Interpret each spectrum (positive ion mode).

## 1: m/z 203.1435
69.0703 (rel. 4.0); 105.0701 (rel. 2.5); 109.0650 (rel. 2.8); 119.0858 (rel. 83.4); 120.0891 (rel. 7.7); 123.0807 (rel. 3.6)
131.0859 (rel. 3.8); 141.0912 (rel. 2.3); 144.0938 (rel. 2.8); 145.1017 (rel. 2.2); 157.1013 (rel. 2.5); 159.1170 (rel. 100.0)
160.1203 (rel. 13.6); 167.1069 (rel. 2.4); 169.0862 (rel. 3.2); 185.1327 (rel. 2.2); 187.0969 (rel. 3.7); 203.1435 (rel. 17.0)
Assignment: Ion formula C14H19O+; adduct and structure open. Confidence 0.98. Observed at 2.8 min.
Annotated peaks: 119.0858 = C9H11+ (loss of C5H8O) | 159.1170 = C12H15+ (loss of C2H4O) | 203.1435 = C14H19O+ precursor

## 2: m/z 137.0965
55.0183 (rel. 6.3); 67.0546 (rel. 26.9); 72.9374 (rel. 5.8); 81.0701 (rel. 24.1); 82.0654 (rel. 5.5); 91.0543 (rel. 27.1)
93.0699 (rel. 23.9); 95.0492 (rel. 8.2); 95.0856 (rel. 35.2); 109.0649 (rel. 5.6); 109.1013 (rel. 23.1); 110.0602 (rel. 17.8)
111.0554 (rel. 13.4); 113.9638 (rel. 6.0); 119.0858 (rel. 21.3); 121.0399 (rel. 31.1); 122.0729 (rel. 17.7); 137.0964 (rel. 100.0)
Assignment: Ion C9H13O+, likely [M+H]+ of C9H12O; structure open. Confidence 0.93. Observed at 2.9 min.
Annotated peaks: 55.0183 = C3H3O+ (loss of C6H10) | 67.0546 = C5H7+ (loss of C4H6O) | 81.0701 = C6H9+ (loss of C3H4O) | 91.0543 = C7H7+ (loss of C2H6O) | 93.0699 = C7H9+ (loss of C2H4O) | 95.0492 = C6H7O+ (loss of C3H6) | 95.0856 = C7H11+ (loss of C2H2O) | 109.0649 = C7H9O+ (loss of C2H4) | 109.1013 = C8H13+ (loss of CO) | 119.0858 = C9H11+ (loss of H2O) | 122.0729 = C8H10O+• | 137.0964 = C9H13O+ precursor

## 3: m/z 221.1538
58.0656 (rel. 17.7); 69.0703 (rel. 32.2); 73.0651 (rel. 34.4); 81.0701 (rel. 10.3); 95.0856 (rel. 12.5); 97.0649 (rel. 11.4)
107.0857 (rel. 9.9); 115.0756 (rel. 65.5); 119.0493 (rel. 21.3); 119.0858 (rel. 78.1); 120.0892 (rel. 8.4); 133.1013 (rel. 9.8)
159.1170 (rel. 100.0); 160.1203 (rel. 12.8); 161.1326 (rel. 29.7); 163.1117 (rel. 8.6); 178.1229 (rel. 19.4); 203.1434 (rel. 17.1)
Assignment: Ion formula C14H21O2+; adduct and structure open. Confidence 1.00. Observed at 2.8 min.
Annotated peaks: 69.0703 = C5H9+ | 73.0651 = C4H9O+ | 81.0701 = C6H9+ | 95.0856 = C7H11+ | 97.0649 = C6H9O+ | 107.0857 = C8H11+ | 115.0756 = C6H11O2+ | 119.0493 = C8H7O+ | 119.0858 = C9H11+ | 133.1013 = C10H13+ (loss of C4H8O2) | 159.1170 = C12H15+ (loss of C2H6O2) | 161.1326 = C12H17+ (loss of C2H4O2) | 163.1117 = C11H15O+ (loss of C3H6O) | 203.1434 = C14H19O+ (loss of H2O)

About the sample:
Sample origin: Homo sapiens
Mass spectrometer: Q Exactive
Study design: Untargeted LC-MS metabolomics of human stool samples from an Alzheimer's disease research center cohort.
Sample metadata: material: stool
Dataset: U19 Stanford ADRC Samples
MassIVE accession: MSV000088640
